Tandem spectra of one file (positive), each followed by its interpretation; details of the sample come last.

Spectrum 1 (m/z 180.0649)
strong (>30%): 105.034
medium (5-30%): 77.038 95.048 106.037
Ion formula C9H10NO3+; adduct and structure open. Class: Benzene and substituted derivatives. Confidence 1.00. Observed at 86 s.
Annotated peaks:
  77.038: C6H5+
  95.048: C6H7O+
  105.034: C7H5O+

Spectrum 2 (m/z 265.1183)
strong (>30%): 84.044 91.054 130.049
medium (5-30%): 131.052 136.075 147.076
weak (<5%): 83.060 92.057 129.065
Level 2: Phenylacetylglutamine | C13H16N2O4 | [M+H]+ | NC(=O)CCC(NC(=O)Cc1ccccc1)C(=O)O No standard was run, so an isomer is possible. Belongs to Organic acids and derivatives > Carboxylic acids and derivatives. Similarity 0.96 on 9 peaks. Observed at 102 s.
Annotated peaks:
  83.060: C4H7N2+
  84.044: C4H6NO+
  91.054: C7H7+ benzyl/tropylium
  129.065: C5H9N2O2+
  130.049: C5H8NO3+ (*C(CCC(N)=O)C(=O)O)
  136.075: C8H10NO+ (*NC(=O)Cc1ccccc1)
  147.076: C5H11N2O3+ (*NC(CCC(N)=O)C(=O)O)

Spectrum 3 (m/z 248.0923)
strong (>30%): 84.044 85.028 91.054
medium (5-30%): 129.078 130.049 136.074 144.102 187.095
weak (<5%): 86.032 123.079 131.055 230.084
Ion C13H14NO4+, likely [M+H]+ of C13H13NO4; structure open. Confidence 0.74. Observed at 103 s.
Annotated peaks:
  84.044: C4H6NO+
  85.028: C4H5O2+
  91.054: C7H7+
  130.049: C5H8NO3+
  136.074: C8H10NO+

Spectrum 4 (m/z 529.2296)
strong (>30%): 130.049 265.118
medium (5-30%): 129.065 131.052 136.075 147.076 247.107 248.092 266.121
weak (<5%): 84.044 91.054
Ion formula C26H33N4O8+; adduct and structure open. Class: Carboxylic acids and derivatives. Confidence 1.00. Observed at 104 s.
Structure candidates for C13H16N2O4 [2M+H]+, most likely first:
  Phenylacetylglutamine, NC(=O)CCC(NC(=O)Cc1ccccc1)C(=O)O 30%
  other 70%
Annotated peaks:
  84.044: C4H6NO+
  91.054: C7H7+
  129.065: C5H9N2O2+
  130.049: C5H8NO3+
  136.075: C8H10NO+
  147.076: C5H11N2O3+
  247.107: C13H15N2O3+
  248.092: C13H14NO4+
  265.118: C13H17N2O4+

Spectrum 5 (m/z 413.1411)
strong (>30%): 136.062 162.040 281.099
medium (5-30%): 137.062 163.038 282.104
Putatively N6-Threonylcarbamoyladenosine (C15H20N6O8, [M+H]+): CC(O)C(NC(=O)Nc1ncnc2c1ncn2C1OC(CO)C(O)C1O)C(=O)O No standard was run, so an isomer is possible. Class: Nucleosides, nucleotides, and analogues > Purine nucleosides. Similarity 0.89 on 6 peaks. Observed at 122 s.
Annotated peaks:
  136.062: C5H6N5+ protonated adenine
  162.040: C6H4N5O+
  163.038: C9H7O3+

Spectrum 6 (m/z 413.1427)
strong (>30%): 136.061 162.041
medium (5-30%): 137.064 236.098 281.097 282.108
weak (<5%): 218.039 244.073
C15H20N6O8, seen as [M+H]+. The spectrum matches N6-Threonylcarbamoyladenosine, C1(CO)OC(n2cnc3c(NC(=O)NC(C(=O)O)C(C)O)ncnc32)C(O)C1O (MSI level 2). Regioisomers cannot be ruled out by MS2. Compound class: Nucleosides, nucleotides, and analogues > Purine nucleosides. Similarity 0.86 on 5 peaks. Observed at 123 s.
Annotated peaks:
  162.041: C6H4N5O+
  281.097: C10H13N6O4+ (*n1cnc2c(NC(=O)NC(C(=O)O)C(C)O)ncnc21)

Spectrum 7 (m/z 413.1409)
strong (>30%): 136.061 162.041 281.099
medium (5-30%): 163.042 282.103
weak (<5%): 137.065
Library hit: N6-Threonylcarbamoyladenosine; C15H20N6O8; [M+H]+; CC(O)C(NC(=O)Nc1ncnc2c1ncn2C1OC(CO)C(O)C1O)C(=O)O. No standard was run, so an isomer is possible. (Nucleosides, nucleotides, and analogues > Purine nucleosides). Observed at 127 s.
Annotated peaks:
  162.041: C6H4N5O+

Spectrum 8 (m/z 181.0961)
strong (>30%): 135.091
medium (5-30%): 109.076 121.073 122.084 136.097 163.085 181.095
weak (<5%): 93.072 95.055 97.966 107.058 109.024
Ion formula C9H13N2O2+; adduct and structure open. Confidence 0.99. Observed at 138 s.
Annotated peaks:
  109.076: C6H9N2+
  122.084: C7H10N2+•
  135.091: C8H11N2+
  163.085: C9H11N2O+
  181.095: C9H13N2O2+ (precursor)

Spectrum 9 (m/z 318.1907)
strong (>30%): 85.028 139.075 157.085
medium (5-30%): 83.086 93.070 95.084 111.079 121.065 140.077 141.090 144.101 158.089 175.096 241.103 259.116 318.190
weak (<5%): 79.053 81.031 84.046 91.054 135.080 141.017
Fragments are those of a acylcarnitine. Mass fits CAR 8:1;O2, C15H27NO6, as [M+H]+. The places of the oxygens and of any double bond are not determined. Observed at 151 s.
Annotated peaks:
  79.053: C6H7+
  83.086: C6H11+
  85.028: C4H5O2+
  93.070: C7H9+
  95.084: C7H11+
  111.079: C7H11O+
  135.080: C9H11O+
  139.075: C8H11O2+
  141.017: C6H5O4+
  141.090: C8H13O2+
  144.101: C7H14NO2+
  157.085: C8H13O3+
  175.096: C8H15O4+
  259.116: C12H19O6+
  318.190: C15H28NO6+ (precursor)

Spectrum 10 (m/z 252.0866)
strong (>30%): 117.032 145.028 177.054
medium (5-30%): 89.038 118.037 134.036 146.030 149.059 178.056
Ion formula C12H14NO5+; adduct and structure open. Confidence 0.99. Observed at 157 s.
Annotated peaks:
  89.038: C7H5+
  117.032: C8H5O+
  145.028: C9H5O2+
  149.059: C9H9O2+
  177.054: C10H9O3+

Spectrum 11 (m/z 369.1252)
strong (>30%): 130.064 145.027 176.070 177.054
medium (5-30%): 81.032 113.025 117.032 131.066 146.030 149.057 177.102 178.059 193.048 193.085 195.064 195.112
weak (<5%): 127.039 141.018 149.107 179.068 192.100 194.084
Unassigned. Observed at 161 s.

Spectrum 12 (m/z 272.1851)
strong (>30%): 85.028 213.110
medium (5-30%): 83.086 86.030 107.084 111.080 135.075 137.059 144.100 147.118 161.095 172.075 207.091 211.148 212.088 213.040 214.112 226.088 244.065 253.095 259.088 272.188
Lipid: CAR 7:1 (C14H25NO4, [M+H]+). Observed at 173 s.
Annotated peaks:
  85.028: C4H5O2+
  107.084: C8H11+
  111.080: C7H11O+
  137.059: C8H9O2+
  144.100: C7H14NO2+
  161.095: C11H13O+
  213.110: C11H17O4+

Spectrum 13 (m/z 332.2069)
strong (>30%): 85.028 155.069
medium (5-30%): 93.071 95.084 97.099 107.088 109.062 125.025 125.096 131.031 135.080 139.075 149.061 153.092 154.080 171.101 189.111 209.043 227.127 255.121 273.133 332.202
Ion formula C16H30NO6+; adduct and structure open. Confidence 0.95. Observed at 176 s.
Annotated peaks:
  85.028: C4H5O2+
  125.096: C8H13O+
  135.080: C9H11O+
  139.075: C8H11O2+
  155.069: C8H11O3+
  171.101: C9H15O3+
  189.111: C9H17O4+
  227.127: C12H19O4+
  255.121: C13H19O5+
  273.133: C13H21O6+
  332.202: C16H30NO6+ (precursor)

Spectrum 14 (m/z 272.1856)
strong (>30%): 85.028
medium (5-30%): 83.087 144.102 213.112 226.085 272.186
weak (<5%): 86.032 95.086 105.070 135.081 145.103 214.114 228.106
Fragments are those of a acylcarnitine. Mass fits CAR 7:1, C14H25NO4, as [M+H]+. Double-bond position and branching are not determined. Observed at 179 s.
Annotated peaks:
  85.028: C4H5O2+
  105.070: C8H9+
  213.112: C11H17O4+
  272.186: C14H26NO4+ (precursor)

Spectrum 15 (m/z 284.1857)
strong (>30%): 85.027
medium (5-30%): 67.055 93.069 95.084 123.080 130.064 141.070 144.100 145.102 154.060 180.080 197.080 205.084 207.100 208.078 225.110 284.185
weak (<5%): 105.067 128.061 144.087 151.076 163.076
Lipid: CAR 8:2 (C15H25NO4, [M+H]+). The chain is known only by its carbons and double bonds. Observed at 186 s.
Annotated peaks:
  85.027: C4H5O2+
  93.069: C7H9+
  95.084: C7H11+
  123.080: C8H11O+
  130.064: C9H8N+
  144.100: C7H14NO2+
  197.080: C10H13O4+
  207.100: C12H15O3+
  225.110: C12H17O4+
  284.185: C15H26NO4+ (precursor)

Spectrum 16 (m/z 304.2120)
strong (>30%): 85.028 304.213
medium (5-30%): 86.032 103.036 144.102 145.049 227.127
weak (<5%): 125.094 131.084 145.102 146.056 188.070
Lipid: CAR 8:0;O (C15H29NO5, [M+H]+). The places of the oxygens and of any double bond are not determined. Observed at 187 s.
Annotated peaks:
  85.028: C4H5O2+
  125.094: C8H13O+
  144.102: C7H14NO2+
  145.049: C6H9O4+
  227.127: C12H19O4+
  304.213: C15H30NO5+ (precursor)

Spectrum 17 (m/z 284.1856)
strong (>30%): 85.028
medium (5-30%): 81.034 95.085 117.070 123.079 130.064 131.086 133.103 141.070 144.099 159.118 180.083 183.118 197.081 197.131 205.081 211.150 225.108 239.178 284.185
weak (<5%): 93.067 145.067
Ion formula C15H26NO4+; adduct and structure open. Confidence 0.94. Observed at 188 s.
Annotated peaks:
  85.028: C4H5O2+
  95.085: C7H11+
  117.070: C9H9+
  130.064: C9H8N+
  131.086: C10H11+
  284.185: C15H26NO4+ (precursor)

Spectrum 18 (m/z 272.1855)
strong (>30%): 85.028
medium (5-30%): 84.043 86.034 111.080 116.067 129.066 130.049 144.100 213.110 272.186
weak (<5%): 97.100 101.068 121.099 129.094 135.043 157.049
CAR 7:1, C14H25NO4, [M+H]+; acylcarnitine by its class-specific fragments. Double-bond position and branching are not determined. Observed at 188 s.
Annotated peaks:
  84.043: C4H6NO+
  85.028: C4H5O2+
  111.080: C7H11O+
  130.049: C5H8NO3+
  144.100: C7H14NO2+
  213.110: C11H17O4+
  272.186: C14H26NO4+ (precursor)

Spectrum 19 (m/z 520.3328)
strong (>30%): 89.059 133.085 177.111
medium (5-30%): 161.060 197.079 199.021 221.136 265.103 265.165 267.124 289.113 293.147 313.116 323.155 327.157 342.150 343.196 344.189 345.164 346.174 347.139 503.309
C22H46O12, seen as [M+NH4]+; assigned to undecaethylene glycol, OCCOCCOCCOCCOCCOCCOCCOCCOCCOCCOCCO. Class: Organooxygen compounds. Confidence 0.93. Observed at 190 s.
Structure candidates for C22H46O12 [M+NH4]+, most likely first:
  undecaethylene glycol, OCCOCCOCCOCCOCCOCCOCCOCCOCCOCCOCCO 93%
  other 7%
Annotated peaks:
  89.059: C4H9O2+ (*CCOCCO)
  133.085: C6H13O3+ (*CCOCCOCCO)
  161.060: C10H9O2+
  177.111: C8H17O4+ (*CCOCCOCCOCCO)
  197.079: C10H13O4+
  265.165: C12H25O6+ (*CCOCCOCCOCCOCCOCCO)
  289.113: C9H21O10+
  343.196: C14H31O9+
  344.189: C13H30NO9+

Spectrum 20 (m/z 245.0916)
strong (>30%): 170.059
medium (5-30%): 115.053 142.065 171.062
Ion C13H13N2O3+, likely [M+H]+ of C13H12N2O3; structure open. Class: Carboxylic acids and derivatives. Confidence 1.00. Observed at 196 s.
Structure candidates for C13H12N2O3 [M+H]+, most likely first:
  Indolyl-3-acryloylglycine, O=C(O)CNC(=O)C=Cc1c[nH]c2ccccc12 30%
  2-[3-(1H-indol-2-yl)prop-2-enoylamino]acetic acid, O=C(O)CNC(=O)C=Cc1cc2ccccc2[nH]1 18%
  other 52%
Annotated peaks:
  115.053: C9H7+
  142.065: C10H8N+
  170.059: C11H8NO+

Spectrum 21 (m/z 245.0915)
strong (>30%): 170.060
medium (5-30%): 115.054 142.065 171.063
Ion C13H13N2O3+, likely [M+H]+ of C13H12N2O3; structure open. Class: Carboxylic acids and derivatives. Confidence 1.00. Observed at 198 s.
Structure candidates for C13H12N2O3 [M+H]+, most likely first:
  Indolyl-3-acryloylglycine, O=C(O)CNC(=O)C=Cc1c[nH]c2ccccc12 30%
  2-[3-(1H-indol-2-yl)prop-2-enoylamino]acetic acid, O=C(O)CNC(=O)C=Cc1cc2ccccc2[nH]1 18%
  other 52%
Annotated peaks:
  115.054: C9H7+
  142.065: C10H8N+
  170.060: C11H8NO+

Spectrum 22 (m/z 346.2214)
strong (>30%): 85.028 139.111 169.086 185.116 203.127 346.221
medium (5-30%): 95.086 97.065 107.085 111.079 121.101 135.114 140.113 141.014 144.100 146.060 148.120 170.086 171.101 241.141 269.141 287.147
CAR 10:1;O2, C17H31NO6, [M+H]+; acylcarnitine by its class-specific fragments. The places of the oxygens and of any double bond are not determined. Observed at 203 s.
Annotated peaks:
  85.028: C4H5O2+
  97.065: C6H9O+
  107.085: C8H11+
  111.079: C7H11O+
  121.101: C9H13+
  139.111: C9H15O+
  144.100: C7H14NO2+
  146.060: C9H8NO+
  169.086: C9H13O3+
  171.101: C9H15O3+
  185.116: C10H17O3+
  203.127: C10H19O4+
  241.141: C13H21O4+
  287.147: C14H23O6+
  346.221: C17H32NO6+ (precursor)

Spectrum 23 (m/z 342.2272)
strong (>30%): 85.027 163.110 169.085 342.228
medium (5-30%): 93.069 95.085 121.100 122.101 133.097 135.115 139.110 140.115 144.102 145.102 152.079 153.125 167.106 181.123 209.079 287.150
Lipid: CAR 11:2;O (C18H31NO5, [M+H]+). Observed at 203 s.
Annotated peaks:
  85.027: C4H5O2+
  93.069: C7H9+
  95.085: C7H11+
  121.100: C9H13+
  144.102: C7H14NO2+
  163.110: C11H15O+
  167.106: C10H15O2+
  169.085: C9H13O3+
  342.228: C18H32NO5+ (precursor)

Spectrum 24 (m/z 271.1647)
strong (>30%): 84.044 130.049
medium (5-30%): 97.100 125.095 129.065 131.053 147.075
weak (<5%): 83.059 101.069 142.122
Ion C13H23N2O4+, likely [M+H]+ of C13H22N2O4; structure open. Class: Carboxylic acids and derivatives. Confidence 0.94. Observed at 204 s.
Annotated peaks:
  84.044: C4H6NO+
  97.100: C7H13+
  125.095: C8H13O+
  129.065: C5H9N2O2+
  130.049: C5H8NO3+
  147.075: C5H11N2O3+

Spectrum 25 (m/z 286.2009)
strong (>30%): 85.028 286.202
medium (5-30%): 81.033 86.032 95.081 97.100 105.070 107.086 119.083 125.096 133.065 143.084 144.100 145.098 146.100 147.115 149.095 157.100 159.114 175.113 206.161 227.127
Lipid: CAR 8:1 (C15H27NO4, [M+H]+). Observed at 212 s.
Annotated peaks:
  81.033: C5H5O+
  85.028: C4H5O2+
  97.100: C7H13+
  105.070: C8H9+
  107.086: C8H11+
  125.096: C8H13O+
  133.065: C9H9O+
  149.095: C10H13O+
  157.100: C12H13+
  227.127: C12H19O4+
  286.202: C15H28NO4+ (precursor)

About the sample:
Species: Homo sapiens
Mass spectrometer: maXis
Study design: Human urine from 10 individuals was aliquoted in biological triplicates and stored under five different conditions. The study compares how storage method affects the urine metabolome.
Material: urine
Treatment: shipping simulation
Title: Urine Storage Study 5.16.22
